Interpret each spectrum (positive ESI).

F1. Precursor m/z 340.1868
    132.1019,785 "C6H14NO2+"
    134.0811,31
    151.0390,79 "C8H7O3+"
    180.0656,37
    181.0971,999 "C9H13N2O2+"
    182.1006,39
    208.0605,90 "C10H10NO4+"
    209.0920,862 "C10H13N2O3+"
    210.0957,47
    229.1547,89 "C11H21N2O3+"
-> Likely formula C16H25N3O5 ([M+H]+, ion C16H26N3O5+). Estimated probability 0.93. Elutes at 2.3 min.
Candidates for C16H25N3O5 [M+H]+, with the chance of each: CCC(C)C(NC(=O)C1CCCN1C(=O)C1CCC(=O)N1)C(=O)O (in silico) (0.07) | CC(C)CC(NC(=O)C1CCCN1C(=O)C1CCC(=O)N1)C(=O)O (in silico) (0.04) | none of these (0.89)

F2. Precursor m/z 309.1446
    175.0867,725 "C10H11N2O+"
    176.0900,43
    217.0972,28
    247.0536,22
    255.1127,28
    273.1233,71 "C15H17N2O3+"
    291.1339,999 "C15H19N2O4+"
    292.1373,78
    309.1445,600 "C15H21N2O5+ precursor"
-> Composition C15H21N2O5+; not identified further. Class: Diazanaphthalenes. Possibly formed in the source. Estimated probability 1.00. Elutes at 2.8 min.

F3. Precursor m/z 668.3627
    184.1079,59 "C8H14N3O2+"
    201.1232,41 "C9H17N2O3+"
    212.1029,574 "C9H14N3O3+"
    213.1067,35
    229.1547,999 "C11H21N2O3+"
    230.1583,62
    343.1979,37
    423.2237,34
    440.2501,240
    441.2536,32
-> Likely formula C30H49N7O10 ([M+H]+, ion C30H50N7O10+). Class: Peptidomimetics. Estimated probability 0.99. Elutes at 2.9 min.

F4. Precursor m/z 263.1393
    169.0859,15 "C9H13O3+"
    173.1074,30 "C11H13N2+"
    185.1073,79 "C12H13N2+"
    199.1229,41 "C13H15N2+"
    201.1021,22 "C12H13N2O+"
    215.1178,16 "C13H15N2O+"
    227.1178,185 "C14H15N2O+"
    245.1284,266 "C14H17N2O2+"
    246.1320,17
    263.1390,999 "C14H19N2O3+ precursor"
-> Composition C14H19N2O3+; not identified further. Estimated probability 1.00. Elutes at 3.0 min.

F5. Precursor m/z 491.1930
    157.0761,101 "C10H9N2+"
    159.0917,314 "C10H11N2+"
    185.0710,130 "C11H9N2O+"
    188.0705,35
    201.1022,999 "C12H13N2O+"
    202.1057,93
    205.0972,35
    227.0815,119 "C13H11N2O2+"
    229.0972,38
    247.1078,34
-> Composition C26H27N4O6+; not identified further. Estimated probability 0.91. Elutes at 2.9 min.

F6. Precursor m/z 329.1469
    116.0705,50 "C5H10NO2+"
    182.0787,443 "C7H13NNaO3+"
    188.0681,448 "C9H11NNaO2+"
    189.0712,25
    199.1073,21 "C9H15N2O3+"
    255.1198,23
    265.0966,27
    283.1073,31
    311.1025,91
    329.1466,999 "C16H22N2NaO4+ precursor"
-> Likely formula C16H22N2O4 ([M+Na]+, ion C16H22N2NaO4+). Class: Carboxylic acids and derivatives. Estimated probability 0.98. Elutes at 3.4 min.

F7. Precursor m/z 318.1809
    126.0913,66 "C7H12NO+"
    144.0443,98 "C9H6NO+"
    255.0763,72
    258.1599,94 "C15H20N3O+"
    259.1440,999 "C15H19N2O2+"
    260.1476,90
    273.0869,140
    276.1706,800 "C15H22N3O2+"
    277.1739,68
    318.1811,679 "C17H24N3O3+ precursor"
-> Likely formula C17H23N3O3 ([M+H]+, ion C17H24N3O3+). Class: Carboxylic acids and derivatives. Estimated probability 0.97. Elutes at 2.4 min.
Candidates for C17H23N3O3 [M+H]+, with the chance of each: CC(=O)NCCCCC1NC(=O)C(Cc2ccccc2)NC1=O (in silico) (0.17) | none of these (0.83)

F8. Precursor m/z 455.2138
    102.0550,423 "C4H8NO2+"
    118.0863,122 "C5H12NO2+"
    129.1022,79 "C6H13N2O+"
    181.0972,370 "C9H13N2O2+"
    183.1129,632 "C9H15N2O2+"
    209.0921,408 "C10H13N2O3+"
    211.1078,81 "C10H15N2O3+"
    229.1184,999 "C10H17N2O4+"
    230.1119,59
    338.1347,262 "C15H20N3O6+"
-> Composition C20H31N4O8+; not identified further. Estimated probability 0.93. Elutes at 2.2 min.

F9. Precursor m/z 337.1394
    120.0808,999 "C8H10N+"
    121.0841,41
    130.0499,937 "C5H8NO3+"
    166.0863,539 "C9H12NO2+"
    172.0604,153 "C7H10NO4+"
    186.0913,375 "C12H12NO+"
    232.0968,300 "C13H14NO3+"
    277.1182,93 "C14H17N2O4+"
    291.1339,69 "C15H19N2O4+"
    295.1288,41 "C14H19N2O5+"
-> Likely formula C16H20N2O6 ([M+H]+, ion C16H21N2O6+). Class: Carboxylic acids and derivatives. Estimated probability 0.97. Elutes at 2.5 min.
Candidates for C16H20N2O6 [M+H]+, with the chance of each: CC(=O)NC(CCC(=O)NC(Cc1ccccc1)C(=O)O)C(=O)O (in silico) (0.19) | none of these (0.81)

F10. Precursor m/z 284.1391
    223.1229,30
    225.1597,197
    237.1022,77 "C15H13N2O+"
    242.1862,162
    249.1021,300 "C16H13N2O+"
    250.1056,28
    266.1286,70 "C16H16N3O+"
    267.1127,999 "C16H15N2O2+"
    268.1161,103
    284.1392,730 "C16H18N3O2+ precursor"
-> Composition C16H18N3O2+; not identified further. Estimated probability 0.97. Elutes at 2.3 min.

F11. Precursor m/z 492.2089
    129.1022,39
    184.0715,40
    202.0823,40
    230.0771,46 "C8H12N3O5+"
    263.1391,999 "C14H19N2O3+"
    264.1428,89
    327.1302,37
    463.1641,153
    472.1697,108
    472.6717,44
-> Likely formula C22H29N5O8 ([M+H]+, ion C22H30N5O8+). Estimated probability 1.00. Elutes at 2.2 min.
Candidates for C22H29N5O8 [M+H]+, with the chance of each: NC(=O)CC(N)C(=O)NC(CC(=O)O)C(=O)N1CCCC1C(=O)NC(Cc1ccccc1)C(=O)O (in silico) (0.10) | none of these (0.90)

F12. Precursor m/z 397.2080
    183.0763,66 "C8H11N2O3+"
    183.1492,569 "C10H19N2O+"
    215.1391,47 "C10H19N2O3+"
    229.1547,999 "C11H21N2O3+"
    230.1585,59
    238.1185,92 "C11H16N3O3+"
    266.1135,751 "C12H16N3O4+"
    267.1177,48
    351.2026,576 "C17H27N4O4+"
    352.2059,69
-> Likely formula C18H28N4O6 ([M+H]+, ion C18H29N4O6+). Class: Polypeptides. Estimated probability 0.96. Elutes at 2.3 min.
Candidates for C18H28N4O6 [M+H]+, with the chance of each: CCC(C)C(NC(=O)C1CCCN1C(=O)CNC(=O)C1CCC(=O)N1)C(=O)O (in silico) (0.18) | CC(C)CC(NC(=O)C1CCCN1C(=O)CNC(=O)C1CCC(=O)N1)C(=O)O (in silico) (0.05) | none of these (0.77)

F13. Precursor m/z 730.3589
    129.1021,188 "C6H13N2O+"
    147.1126,105 "C6H15N2O2+"
    217.1334,240 "C13H17N2O+"
    226.1548,289 "C11H20N3O2+"
    244.1653,999 "C11H22N3O3+"
    245.1690,63
    340.1323,198
    459.2056,59
    488.2864,169
    730.3590,630 "C35H52N7O8S+ precursor"
-> Likely formula C35H51N7O8S ([M+H]+, ion C35H52N7O8S+). Estimated probability 0.96. Elutes at 3.0 min.
Candidates for C35H51N7O8S [M+H]+, with the chance of each: CSCCC(NC(=O)C1CCC(=O)N1)C(=O)N1CCCC1C(=O)NC(Cc1ccccc1)C(=O)N1CCCC1C(=O)NC(CCCCN)C(=O)O (in silico) (0.23) | none of these (0.77)

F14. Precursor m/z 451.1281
    144.0444,999 "C9H6NO+"
    145.0477,43
    162.0220,103 "C5H8NO3S+"
    179.0485,362
    215.0485,44
    219.0587,110 "C11H11N2OS+"
    233.0591,110
    247.0535,153 "C12H11N2O2S+"
    304.0752,95 "C14H14N3O3S+"
    308.0910,275
-> Likely formula C19H22N4O7S ([M+H]+, ion C19H23N4O7S+). Class: Carboxylic acids and derivatives. Estimated probability 0.98. Elutes at 2.8 min.
Candidates for C19H22N4O7S [M+H]+, with the chance of each: NC(CCC(=O)NC(CSC(=O)c1c[nH]c2ccccc12)C(=O)NCC(=O)O)C(=O)O (in silico) (0.12) | O=C(O)CNC(=O)C(CS)NC(=O)CCC(NC(=O)c1c[nH]c2ccccc12)C(=O)O (in silico) (0.08) | none of these (0.80)

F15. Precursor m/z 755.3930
    184.1082,75 "C8H14N3O2+"
    212.1030,690 "C9H14N3O3+"
    226.1186,170 "C10H16N3O3+"
    227.1224,84
    229.1548,999 "C11H21N2O3+"
    230.1582,63
    355.1613,62
    356.1649,61
    440.2503,327
    473.2433,51
-> Likely formula C33H54N8O12 ([M+H]+, ion C33H55N8O12+). Estimated probability 0.91. Elutes at 2.9 min.

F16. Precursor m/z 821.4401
    155.0815,123 "C7H11N2O2+"
    169.1335,640 "C9H17N2O+"
    215.1390,999 "C10H19N2O3+"
    272.1604,267
    338.1346,343
    385.2445,153
    409.2081,613
    437.2030,916
    550.2869,142
    581.3657,123
-> Likely formula C38H60N8O12 ([M+H]+, ion C38H61N8O12+). Class: Polypeptides. Estimated probability 0.93. Elutes at 3.5 min.
Candidates for C38H60N8O12 [M+H]+, with the chance of each: CC(C)CC(NC(=O)C(NC(=O)C1CCCN1C(=O)C(CCC(=O)O)NC(=O)C1CCC(=O)N1)C(C)C)C(=O)NCC(=O)N1CCCC1C(=O)NC(C(=O)O)C(C)C (in silico) (0.20) | none of these (0.80)

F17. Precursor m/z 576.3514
    110.0713,204 "C5H8N3+"
    116.0707,207 "C5H10NO2+"
    183.1492,345 "C10H19N2O+"
    211.1441,941 "C11H19N2O2+"
    223.1554,487 "C11H19N4O+"
    229.1548,99 "C11H21N2O3+"
    251.1503,999
    326.2074,395
    461.2872,136 "C23H37N6O4+"
    576.3519,81 "C28H46N7O6+ precursor"
-> Likely formula C28H45N7O6 ([M+H]+, ion C28H46N7O6+). Class: Polypeptides. Estimated probability 0.99. Elutes at 2.8 min.
Candidates for C28H45N7O6 [M+H]+, with the chance of each: CC(C)CC(NC(=O)C1CCCN1C(=O)C(CC(C)C)NC(=O)C(N)Cc1cnc[nH]1)C(=O)N1CCCC1C(=O)O (0.13) | CCC(C)C(NC(=O)C1CCCN1C(=O)C(NC(=O)C(N)Cc1cnc[nH]1)C(C)CC)C(=O)N1CCCC1C(=O)O (in silico) (0.04) | CCC(C)C(NC(=O)C(N)Cc1cnc[nH]1)C(=O)N1CCCC1C(=O)NC(CC(C)C)C(=O)N1CCCC1C(=O)O (in silico) (0.03) | none of these (0.80)

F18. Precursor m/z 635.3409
    129.1022,44 "C6H13N2O+"
    183.1491,51 "C10H19N2O+"
    211.1439,73 "C11H19N2O2+"
    217.1182,241 "C9H17N2O4+"
    296.1602,136 "C14H22N3O4+"
    314.1708,999 "C14H24N3O5+"
    315.1741,74
    391.2335,46
    419.2288,49
    427.2545,46 "C20H35N4O6+"
-> Likely formula C30H46N6O9 ([M+H]+, ion C30H47N6O9+). Class: Polypeptides. Estimated probability 0.92. Elutes at 2.6 min.
Candidates for C30H46N6O9 [M+H]+, with the chance of each: CC(C)CC(NC(=O)C1CCCN1C(=O)C1CCC(=O)N1)C(=O)N1CCCC1C(=O)N1CCCC1C(=O)NC(C(=O)O)C(C)O (in silico) (0.13) | CCC(C)C(NC(=O)C1CCCN1C(=O)C1CCC(=O)N1)C(=O)N1CCCC1C(=O)N1CCCC1C(=O)NC(C(=O)O)C(C)O (in silico) (0.03) | none of these (0.84)

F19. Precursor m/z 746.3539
    129.1022,119 "C6H13N2O+"
    217.1335,401 "C13H17N2O+"
    226.1549,204 "C11H20N3O2+"
    244.1655,645 "C11H22N3O3+"
    356.1274,75
    475.2009,69
    488.2867,157
    682.3559,999
    683.3586,268
    746.3540,424 "C35H52N7O9S+ precursor"
-> Likely formula C35H51N7O9S ([M+H]+, ion C35H52N7O9S+). Class: Polypeptides. Estimated probability 0.96. Elutes at 2.3 min.
Candidates for C35H51N7O9S [M+H]+, with the chance of each: CS(=O)CCC(NC(=O)C1CCC(=O)N1)C(=O)N1CCCC1C(=O)NC(Cc1ccccc1)C(=O)N1CCCC1C(=O)NC(CCCCN)C(=O)O (in silico) (0.20) | none of these (0.80)

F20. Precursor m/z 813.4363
    183.1492,250 "C10H19N2O+"
    211.1441,271 "C11H19N2O2+"
    217.1183,515 "C9H17N2O4+"
    294.1812,276 "C15H24N3O3+"
    312.1917,999
    318.1660,425
    498.2559,148
    510.2919,105
    528.3026,590
    597.3243,215
-> Likely formula C36H60N8O13 ([M+H]+, ion C36H61N8O13+). Estimated probability 0.94. Elutes at 2.5 min.

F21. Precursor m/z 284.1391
    115.0866,26 "C5H11N2O+"
    130.0651,999 "C9H8N+ indolylmethyl (quinolinium)"
    131.0684,53
    132.0807,82 "C9H10N+ (*Cc1c[nH]c2ccccc12)"
    153.0658,27 "C7H9N2O2+ (*C1NC(=O)C2CCCN2C1=O)"
    159.0916,21 "C10H11N2+ tryptophan immonium"
    170.0600,132 "C11H8NO+"
    284.1392,287 "C16H18N3O2+ precursor"
-> Level 2: cyclo(L-Trp-L-Pro) | C16H17N3O2 | [M+H]+ | O=C1NC(Cc2c[nH]c3ccccc23)C(=O)N2CCCC12 A positional isomer or stereoisomer could give the same spectrum. Compound class: Organic acids and derivatives > Carboxylic acids and derivatives. Elutes at 3.0 min.

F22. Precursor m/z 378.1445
    130.0651,66 "C9H8N+"
    145.0760,33
    146.0600,70 "C9H8NO+"
    174.0549,360 "C10H8NO2+"
    188.0706,999 "C11H10NO2+"
    189.0740,63
    205.0972,317 "C11H13N2O2+"
-> Likely formula C21H19N3O4 ([M+H]+, ion C21H20N3O4+). Estimated probability 1.00. Elutes at 3.2 min.

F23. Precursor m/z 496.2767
    183.0764,26
    183.1492,408 "C10H19N2O+"
    211.1441,64 "C11H19N2O2+"
    238.1186,46 "C11H16N3O3+"
    266.1135,613 "C12H16N3O4+"
    267.1171,41
    328.2231,40
    351.2027,999 "C17H27N4O4+"
    352.2060,102
    379.1975,88 "C18H27N4O5+"
-> Likely formula C23H37N5O7 ([M+H]+, ion C23H38N5O7+). Class: Polypeptides. Estimated probability 0.99. Elutes at 2.8 min.
Candidates for C23H37N5O7 [M+H]+, with the chance of each: CCC(C)C(NC(=O)C1CCCN1C(=O)CNC(=O)C1CCC(=O)N1)C(=O)NC(C(=O)O)C(C)C (in silico) (0.15) | CC(C)CC(NC(=O)C1CCCN1C(=O)CNC(=O)C1CCC(=O)N1)C(=O)NC(C(=O)O)C(C)C (in silico) (0.04) | none of these (0.81)

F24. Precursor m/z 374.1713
    130.0652,65 "C9H8N+"
    165.1023,57 "C9H13N2O+"
    181.0971,460 "C9H13N2O2+"
    229.0640,108 "C17H9O+"
    257.0590,144
    328.1657,141 "C18H22N3O3+"
    330.1449,58 "C17H20N3O4+"
    357.1444,999 "C19H21N2O5+"
    358.1478,106
    374.1710,510 "C19H24N3O5+ precursor"
-> Composition C19H24N3O5+; not identified further. Estimated probability 0.98. Elutes at 3.7 min.

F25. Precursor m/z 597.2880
    101.0710,108 "C4H9N2O+"
    129.1022,55 "C6H13N2O+"
    132.1020,47 "C6H14NO2+"
    183.1492,81 "C10H19N2O+"
    229.1547,999 "C11H21N2O3+"
    230.1581,82
    241.0819,86 "C10H13N2O5+"
    258.1083,44 "C10H16N3O5+"
    339.2036,30
    369.1404,146 "C15H21N4O7+"
-> Likely formula C26H40N6O10 ([M+H]+, ion C26H41N6O10+). Estimated probability 0.94. Elutes at 2.2 min.
Candidates for C26H40N6O10 [M+H]+, with the chance of each: CCC(C)C(NC(=O)C1CCCN1C(=O)C(CCC(N)=O)NC(=O)C(CCC(=O)O)NC(=O)C1CCC(=O)N1)C(=O)O (in silico) (0.11) | CC(C)CC(NC(=O)C1CCCN1C(=O)C(CCC(N)=O)NC(=O)C(CCC(=O)O)NC(=O)C1CCC(=O)N1)C(=O)O (in silico) (0.03) | none of these (0.86)

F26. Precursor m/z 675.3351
    213.0869,188 "C9H13N2O4+"
    263.1390,999 "C14H19N2O3+"
    300.1189,409 "C12H18N3O6+"
    326.1708,149 "C15H24N3O5+"
    350.1710,214 "C17H24N3O5+"
    385.2083,189
    395.1925,170
    413.2029,531 "C18H29N4O7+"
    562.2507,206 "C26H36N5O9+"
    675.3351,430 "C32H47N6O10+ precursor"
-> Likely formula C32H46N6O10 ([M+H]+, ion C32H47N6O10+). Class: Peptidomimetics. Estimated probability 0.94. Elutes at 3.1 min.

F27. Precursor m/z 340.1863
    165.1024,49 "C9H13N2O+"
    181.0971,304 "C9H13N2O2+"
    212.0819,68
    213.0656,59
    243.1337,42 "C11H19N2O4+"
    294.1813,160 "C15H24N3O3+"
    296.1603,47 "C14H22N3O4+"
    323.1608,999 "C16H23N2O5+"
    324.1634,89
    340.1866,577 "C16H26N3O5+ precursor"
-> Likely formula C16H25N3O5 ([M+H]+, ion C16H26N3O5+). Estimated probability 0.71. Elutes at 3.6 min.

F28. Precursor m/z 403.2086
    129.1022,186 "C6H13N2O+"
    157.0972,88 "C7H13N2O2+"
    208.0969,121 "C11H14NO3+"
    226.1074,108 "C11H16NO4+"
    241.1548,223 "C12H21N2O3+"
    244.1180,772 "C11H18NO5+"
    319.1653,390 "C17H23N2O4+"
    367.1865,283 "C18H27N2O6+"
    385.1971,213 "C18H29N2O7+"
    403.2078,999 "C18H31N2O8+ precursor"
-> Likely formula C18H30N2O8 ([M+H]+, ion C18H31N2O8+). Class: Carboxylic acids and derivatives. Estimated probability 0.91. Elutes at 2.2 min.

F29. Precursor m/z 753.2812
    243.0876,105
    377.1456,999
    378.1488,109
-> Composition C34H41N8O12+; not identified further. Class: Pteridines and derivatives. Estimated probability 0.99. Elutes at 2.3 min.

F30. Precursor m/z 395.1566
    147.0916,123 "C9H11N2+"
    175.0866,255 "C10H11N2O+"
    217.0972,140 "C12H13N2O2+"
    218.0922,96 "C11H12N3O2+"
    219.0764,187 "C11H11N2O3+"
    291.1339,664 "C15H19N2O4+"
    335.1238,999 "C16H19N2O6+"
    336.1273,97
    352.1503,314 "C16H22N3O6+"
    378.1296,476 "C17H20N3O7+"
-> Likely formula C17H22N4O7 ([M+H]+, ion C17H23N4O7+). Estimated probability 0.93. Elutes at 2.7 min.
Candidates for C17H22N4O7 [M+H]+, with the chance of each: Cc1cc2nc(C(=O)NC(N)=O)c(=O)n(CC(O)C(O)C(O)CO)c2cc1C (in silico) (0.11) | none of these (0.89)

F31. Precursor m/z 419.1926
    120.0808,646 "C8H10N+"
    127.0866,71 "C6H11N2O+"
    166.0863,700 "C9H12NO2+"
    167.0896,31
    177.1022,161 "C10H13N2O+"
    197.0920,999 "C9H13N2O3+"
    198.0956,46
    223.1077,292 "C11H15N2O3+"
    254.1135,174 "C11H16N3O4+"
    401.1823,78 "C20H25N4O5+"
-> Likely formula C20H26N4O6 ([M+H]+, ion C20H27N4O6+). Estimated probability 0.96. Elutes at 3.0 min.

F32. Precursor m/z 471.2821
    116.0706,237 "C5H10NO2+"
    187.1441,201 "C9H19N2O2+"
    203.1026,95 "C8H15N2O4+"
    215.1391,176 "C10H19N2O3+"
    225.1234,814 "C11H17N2O3+"
    229.1549,87 "C11H21N2O3+"
    243.1339,999 "C11H19N2O4+"
    244.1372,86
    310.2124,200 "C16H28N3O3+"
    338.2074,335 "C17H28N3O4+"
-> Likely formula C22H38N4O7 ([M+H]+, ion C22H39N4O7+). Estimated probability 0.99. Elutes at 3.4 min.

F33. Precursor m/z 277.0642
    114.0008,62 "C4H4NOS+"
    118.0651,110 "C8H8N+"
    130.0652,60 "C9H8N+"
    132.0114,884 "C4H6NO2S+"
    160.0063,117 "C5H6NO3S+"
    162.0371,51 "C9H8NS+"
    178.0167,34
    249.0691,999 "C12H13N2O2S+"
    250.0726,61
    277.0641,398 "C13H13N2O3S+ precursor"
-> Likely formula C13H12N2O3S ([M+H]+, ion C13H13N2O3S+). Estimated probability 0.87. Elutes at 3.3 min.
Candidates for C13H12N2O3S [M+H]+, with the chance of each: O=C(O)C1CSC(c2c[nH]c3ccccc23)C(=O)N1 (in silico) (0.09) | O=C(O)C1CSC(=O)C(c2c[nH]c3ccccc23)N1 (in silico) (0.04) | none of these (0.87)

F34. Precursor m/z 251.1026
    120.0442,93 "C7H6NO+"
    130.0497,253 "C5H8NO3+"
    146.0598,999 "C9H8NO+"
    150.0548,97 "C8H8NO2+"
    158.0446,469 "C6H8NO4+"
    163.0864,92 "C9H11N2O+"
    174.0548,893 "C10H8NO2+"
    192.0652,457 "C10H10NO3+"
    209.0918,94 "C10H13N2O3+"
    233.0918,70 "C12H13N2O3+"
-> [M+H]+ of C12H14N2O4; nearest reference CC(=O)NC(CC(=O)c1ccccc1N)C(=O)O, or a close isomer. Elutes at 2.4 min.

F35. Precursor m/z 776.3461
    136.0757,214 "C8H10NO+"
    197.1284,77 "C10H17N2O2+"
    203.1026,999 "C8H15N2O4+"
    225.1234,162 "C11H17N2O3+"
    340.1503,684
    341.1538,49
    366.1659,108
    383.1925,420
    411.1875,601
    412.1905,65
-> Likely formula C35H49N7O13 ([M+H]+, ion C35H50N7O13+). Class: Polypeptides. Estimated probability 0.96. Elutes at 2.8 min.
Candidates for C35H49N7O13 [M+H]+, with the chance of each: CC(C)CC(NC(=O)C1CCC(=O)N1)C(=O)NC(CC(=O)O)C(=O)NC(C)C(=O)NC(Cc1ccc(O)cc1)C(=O)N1CCCC1C(=O)NC(CO)C(=O)O (in silico) (0.10) | none of these (0.90)

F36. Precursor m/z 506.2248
    112.0393,109 "C5H6NO2+"
    129.1023,30
    167.0816,108 "C8H11N2O2+"
    226.0822,109 "C9H12N3O4+"
    263.1391,999 "C14H19N2O3+"
    264.1425,95
    278.1136,78 "C13H16N3O4+"
    301.1185,30
    343.1289,150 "C18H19N2O5+"
    471.1871,40 "C23H27N4O7+"
-> Likely formula C23H31N5O8 ([M+H]+, ion C23H32N5O8+). Estimated probability 0.97. Elutes at 2.8 min.
Candidates for C23H31N5O8 [M+H]+, with the chance of each: CC(=O)NC(CO)C(=O)NC(CC(N)=O)C(=O)N1CCCC1C(=O)NC(Cc1ccccc1)C(=O)O (in silico) (0.16) | none of these (0.84)

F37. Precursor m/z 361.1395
    178.0863,133 "C10H12NO2+"
    255.1128,355 "C15H15N2O2+"
    273.1234,999 "C15H17N2O3+"
    283.1076,471 "C16H15N2O3+"
    297.1234,81 "C17H17N2O3+"
    301.1183,674 "C16H17N2O4+"
    315.1338,213 "C17H19N2O4+"
    333.1444,282 "C17H21N2O5+"
    343.1290,221 "C18H19N2O5+"
    361.1391,357 "C18H21N2O6+ precursor"
-> Likely formula C18H20N2O6 ([M+H]+, ion C18H21N2O6+). Estimated probability 0.96. Elutes at 2.8 min.
Candidates for C18H20N2O6 [M+H]+, with the chance of each: CC1=C(CCC(=O)O)C(=Cc2[nH]c(C=O)c(C)c2CCC(=O)O)NC1=O (in silico) (0.09) | Cc1c(-c2[nH]c(C=O)c(CCC(=O)O)c2C)[nH]c(C=O)c1CCC(=O)O (in silico) (0.03) | Cc1c(C=O)[nH]c(-c2[nH]c(C=O)c(C)c2CCC(=O)O)c1CCC(=O)O (in silico) (0.03) | none of these (0.85)

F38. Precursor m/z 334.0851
    114.0007,60 "C4H4NOS+"
    130.0650,84 "C9H8N+"
    143.0272,96 "C5H7N2OS+"
    146.0598,107 "C9H8NO+"
    171.0220,403
    189.0325,999
    199.0168,73 "C7H7N2O3S+"
    217.0275,252 "C7H9N2O4S+"
    306.0903,320 "C14H16N3O3S+"
    334.0851,66 "C15H16N3O4S+ precursor"
-> Likely formula C15H15N3O4S ([M+H]+, ion C15H16N3O4S+). Class: Carboxylic acids and derivatives. Estimated probability 0.88. Elutes at 3.1 min.
Candidates for C15H15N3O4S [M+H]+, with the chance of each: O=C(O)CNC(=O)C1CSC(c2c[nH]c3ccccc23)C(=O)N1 (in silico) (0.15) | O=CN1C(C(=O)NCC(=O)O)CSC1c1c[nH]c2ccccc12 (in silico) (0.03) | none of these (0.82)

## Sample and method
Source: Streptomyces sp.
Instrument: Q Exactive
Extract: methanol
Material: culture extract
Medium: ISP-2 agar
Method: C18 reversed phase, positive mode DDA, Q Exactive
Time: 14 days
Project: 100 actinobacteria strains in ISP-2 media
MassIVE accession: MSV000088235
